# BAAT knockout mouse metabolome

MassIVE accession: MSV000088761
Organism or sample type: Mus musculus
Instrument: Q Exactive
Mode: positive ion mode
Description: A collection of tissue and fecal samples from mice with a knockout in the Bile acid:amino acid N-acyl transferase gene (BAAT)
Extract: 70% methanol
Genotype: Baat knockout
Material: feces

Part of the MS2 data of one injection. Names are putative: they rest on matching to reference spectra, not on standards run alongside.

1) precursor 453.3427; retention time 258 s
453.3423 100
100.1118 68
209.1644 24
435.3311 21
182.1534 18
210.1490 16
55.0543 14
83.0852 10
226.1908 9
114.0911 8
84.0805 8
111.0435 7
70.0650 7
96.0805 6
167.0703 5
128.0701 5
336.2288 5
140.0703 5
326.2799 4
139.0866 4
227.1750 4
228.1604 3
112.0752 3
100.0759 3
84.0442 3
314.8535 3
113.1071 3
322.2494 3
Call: Ion formula C24H45N4O4+; adduct and structure open. Likely class: Lactams.
Fragment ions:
55.0543: C4H7+
70.0650: C4H8N+
83.0852: C6H11+
84.0442: C4H6NO+
84.0805: C5H10N+
96.0805: C6H10N+
100.0759: C5H10NO+
100.1118: C6H14N+
111.0435: C6H7O2+
112.0752: C6H10NO+
113.1071: C6H13N2+
114.0911: C6H12NO+
128.0701: C6H10NO2+
139.0866: C7H11N2O+
140.0703: C7H10NO2+
167.0703: C9H11O3+
182.1534: C11H20NO+
209.1644: C12H21N2O+
210.1490: C12H20NO2+
226.1908: C12H24N3O+
227.1750: C12H23N2O2+
326.2799: C18H36N3O2+
435.3311: C24H43N4O3+ (H2O lost)
453.3423: C24H45N4O4+ (precursor)

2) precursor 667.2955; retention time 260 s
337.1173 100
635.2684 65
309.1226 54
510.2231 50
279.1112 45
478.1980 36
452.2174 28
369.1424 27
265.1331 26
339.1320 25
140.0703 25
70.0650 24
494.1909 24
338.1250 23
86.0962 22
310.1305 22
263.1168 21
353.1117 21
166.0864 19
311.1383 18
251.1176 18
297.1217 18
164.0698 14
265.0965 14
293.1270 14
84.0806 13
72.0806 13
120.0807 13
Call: Likely formula C34H42N4O10 ([M+H]+, ion C34H43N4O10+).
Fragment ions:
70.0650: C4H8N+
72.0806: C4H10N+
84.0806: C5H10N+
86.0962: C5H12N+
120.0807: C8H10N+
140.0703: C7H10NO2+
164.0698: C9H10NO2+
166.0864: C9H12NO2+
251.1176: C16H15N2O+
263.1168: C17H15N2O+
265.0965: C16H13N2O2+
265.1331: C17H17N2O+
279.1112: C17H15N2O2+
293.1270: C18H17N2O2+
309.1226: C18H17N2O3+
310.1305: C18H18N2O3+•
311.1383: C18H19N2O3+
337.1173: C19H17N2O4+
338.1250: C19H18N2O4+•
339.1320: C19H19N2O4+
353.1117: C19H17N2O5+
452.2174: C25H30N3O5+
478.1980: C28H30O7+•
494.1909: C26H28N3O7+
510.2231: C27H32N3O7+
635.2684: C33H39N4O9+ (CH4O lost)
Structure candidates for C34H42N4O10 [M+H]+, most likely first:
15% COC(=O)C1C(=O)C2=C(C)C(CC3NC(=O)C(C)=C3CCO)=NC2C1c1[nH]c(CC2NC(=O)C(C(O)CO)=C2C)c(C)c1CCC(=O)O
85% other

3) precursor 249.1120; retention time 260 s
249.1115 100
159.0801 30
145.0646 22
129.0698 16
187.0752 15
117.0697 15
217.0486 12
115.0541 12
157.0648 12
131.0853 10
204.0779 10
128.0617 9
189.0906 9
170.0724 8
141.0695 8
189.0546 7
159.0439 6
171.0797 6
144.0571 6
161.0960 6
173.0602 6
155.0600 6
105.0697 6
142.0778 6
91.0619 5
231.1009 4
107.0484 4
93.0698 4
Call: Ion formula C14H17O4+; adduct and structure open.
Fragment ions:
93.0698: C7H9+
105.0697: C8H9+
107.0484: C7H7O+
115.0541: C9H7+
117.0697: C9H9+
128.0617: C10H8+•
129.0698: C10H9+
131.0853: C10H11+
141.0695: C11H9+
142.0778: C11H10+•
144.0571: C10H8O+•
145.0646: C10H9O+
157.0648: C11H9O+ (C3H8O3 lost)
159.0439: C10H7O2+ (C4H10O2 lost)
159.0801: C11H11O+ (C3H6O3 lost)
161.0960: C11H13O+ (C3H4O3 lost)
170.0724: C12H10O+•
171.0797: C12H11O+ (C2H6O3 lost)
173.0602: C11H9O2+ (C3H8O2 lost)
187.0752: C12H11O2+ (C2H6O2 lost)
189.0546: C11H9O3+ (C3H8O lost)
189.0906: C12H13O2+ (C2H4O2 lost)
204.0779: C12H12O3+•
231.1009: C14H15O3+ (H2O lost)
249.1115: C14H17O4+ (precursor)

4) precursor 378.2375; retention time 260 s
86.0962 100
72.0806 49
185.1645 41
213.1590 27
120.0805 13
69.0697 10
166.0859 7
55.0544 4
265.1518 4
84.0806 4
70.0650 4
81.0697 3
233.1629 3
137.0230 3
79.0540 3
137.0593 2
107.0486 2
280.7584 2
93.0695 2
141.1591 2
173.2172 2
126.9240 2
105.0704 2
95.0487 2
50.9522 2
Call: Likely formula C20H31N3O4 ([M+H]+, ion C20H32N3O4+). Likely class: Polypeptides.
Fragment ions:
55.0544: C4H7+
69.0697: C5H9+
72.0806: C4H10N+
86.0962: C5H12N+
120.0805: C8H10N+
166.0859: C9H12NO2+
185.1645: C10H21N2O+
213.1590: C11H21N2O2+
Structure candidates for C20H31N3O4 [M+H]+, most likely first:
44% Ile-Val-Phe, CCC(C)C(N)C(=O)NC(C(=O)NC(Cc1ccccc1)C(=O)O)C(C)C
4% Leu-Val-Phe, CC(C)CC(N)C(=O)NC(C(=O)NC(Cc1ccccc1)C(=O)O)C(C)C
3% Val-Ile-Phe, CCC(C)C(NC(=O)C(N)C(C)C)C(=O)NC(Cc1ccccc1)C(=O)O
49% other

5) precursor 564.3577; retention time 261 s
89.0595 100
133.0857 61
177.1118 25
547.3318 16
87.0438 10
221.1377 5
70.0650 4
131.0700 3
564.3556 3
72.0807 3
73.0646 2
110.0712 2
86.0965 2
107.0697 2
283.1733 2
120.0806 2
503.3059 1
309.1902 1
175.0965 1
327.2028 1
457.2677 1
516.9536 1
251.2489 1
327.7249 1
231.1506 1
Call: [M+NH4]+ of C24H50O13. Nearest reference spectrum dodecaethylene glycol, OCCOCCOCCOCCOCCOCCOCCOCCOCCOCCOCCOCCO; the fit is partial, so an isomer is as likely. Compound class: Organic oxygen compounds > Organooxygen compounds.
Fragment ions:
73.0646: C4H9O+
87.0438: C4H7O2+
89.0595: C4H9O2+
131.0700: C6H11O3+
133.0857: C6H13O3+
175.0965: C8H15O4+
177.1118: C8H17O4+
221.1377: C10H21O5+
309.1902: C14H29O7+
503.3059: C22H47O12+ (C2H7NO lost)
547.3318: C24H51O13+ (NH3 lost)
564.3556: C24H54NO13+ (precursor)

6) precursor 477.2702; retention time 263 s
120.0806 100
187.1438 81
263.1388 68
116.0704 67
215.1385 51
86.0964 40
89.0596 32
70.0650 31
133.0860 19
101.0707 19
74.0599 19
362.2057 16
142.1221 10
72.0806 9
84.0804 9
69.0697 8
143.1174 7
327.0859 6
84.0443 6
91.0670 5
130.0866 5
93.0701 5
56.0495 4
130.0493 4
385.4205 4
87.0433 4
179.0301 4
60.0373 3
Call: Likely formula C24H36N4O6 ([M+H]+, ion C24H37N4O6+). Likely class: Polypeptides.
Fragment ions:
56.0495: C3H6N+
69.0697: C5H9+
70.0650: C4H8N+
72.0806: C4H10N+
74.0599: C3H8NO+
84.0443: C4H6NO+
84.0804: C5H10N+
86.0964: C5H12N+
93.0701: C7H9+
101.0707: C4H9N2O+
116.0704: C5H10NO2+
120.0806: C8H10N+
130.0493: C5H8NO3+
130.0866: C6H12NO2+
142.1221: C8H16NO+
143.1174: C7H15N2O+
187.1438: C9H19N2O2+
215.1385: C10H19N2O3+
263.1388: C14H19N2O3+
362.2057: C19H28N3O4+
Structure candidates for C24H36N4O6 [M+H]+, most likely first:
19% CCC(C)C(NC(=O)C(N)C(C)O)C(=O)NC(Cc1ccccc1)C(=O)N1CCCC1C(=O)O (in silico)
3% CC(C)CC(NC(=O)C(N)C(C)O)C(=O)NC(Cc1ccccc1)C(=O)N1CCCC1C(=O)O (in silico)
78% other

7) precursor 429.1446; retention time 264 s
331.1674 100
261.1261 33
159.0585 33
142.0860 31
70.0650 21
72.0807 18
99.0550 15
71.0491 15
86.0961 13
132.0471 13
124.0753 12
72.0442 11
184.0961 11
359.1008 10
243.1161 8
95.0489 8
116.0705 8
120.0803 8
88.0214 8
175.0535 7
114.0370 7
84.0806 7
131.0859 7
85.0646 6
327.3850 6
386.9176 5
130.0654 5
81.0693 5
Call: Likely formula C15H29N2O8PS ([M+H]+, ion C15H30N2O8PS+). Likely class: Carboxylic acids and derivatives.
Fragment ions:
70.0650: C4H8N+
71.0491: C4H7O+
72.0442: C3H6NO+
72.0807: C4H10N+
81.0693: C6H9+
84.0806: C5H10N+
85.0646: C5H9O+
86.0961: C5H12N+
88.0214: C3H6NS+
95.0489: C6H7O+
99.0550: C4H7N2O+
114.0370: C5H8NS+
116.0705: C5H10NO2+
120.0803: C8H10N+
124.0753: C7H10NO+
130.0654: C9H8N+
131.0859: C10H11+
132.0471: C5H10NOS+
142.0860: C7H12NO2+
159.0585: C6H11N2OS+
184.0961: C9H14NO3+
243.1161: C11H19N2O2S+
261.1261: C11H21N2O3S+
331.1674: C15H27N2O4S+ (H3PO4 lost)
Structure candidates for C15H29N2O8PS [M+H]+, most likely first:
48% butanoyl-4'-phosphopantetheine, CCCC(=O)SCCNC(=O)CCNC(=O)C(O)C(C)(C)COP(=O)(O)O
52% other

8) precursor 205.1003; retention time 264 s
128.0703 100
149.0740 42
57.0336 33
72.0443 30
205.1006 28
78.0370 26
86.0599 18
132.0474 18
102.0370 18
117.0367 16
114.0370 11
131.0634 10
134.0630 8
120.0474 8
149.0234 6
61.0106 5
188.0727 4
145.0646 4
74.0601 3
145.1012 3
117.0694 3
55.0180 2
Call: Likely formula C8H16N2O2S ([M+H]+, ion C8H17N2O2S+). Likely class: Carboxylic acids and derivatives.
Fragment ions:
57.0336: C3H5O+
61.0106: C2H5S+
72.0443: C3H6NO+
78.0370: C2H8NS+
86.0599: C4H8NO+
102.0370: C4H8NS+
114.0370: C5H8NS+ (C3H9NO2 lost)
117.0367: C5H9OS+ (C3H8N2O lost)
120.0474: C4H10NOS+ (C4H7NO lost)
128.0703: C6H10NO2+ (C2H7NS lost)
131.0634: C5H11N2S+ (C3H6O2 lost)
132.0474: C5H10NOS+ (C3H7NO lost)
134.0630: C5H12NOS+ (C3H5NO lost)
149.0740: C5H13N2OS+ (C3H4O lost)
188.0727: C8H14NO2S+ (NH3 lost)
205.1006: C8H17N2O2S+ (precursor)
Structure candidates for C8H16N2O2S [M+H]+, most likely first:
10% CCC(=O)NCCC(=O)NCCS (in silico)
90% other
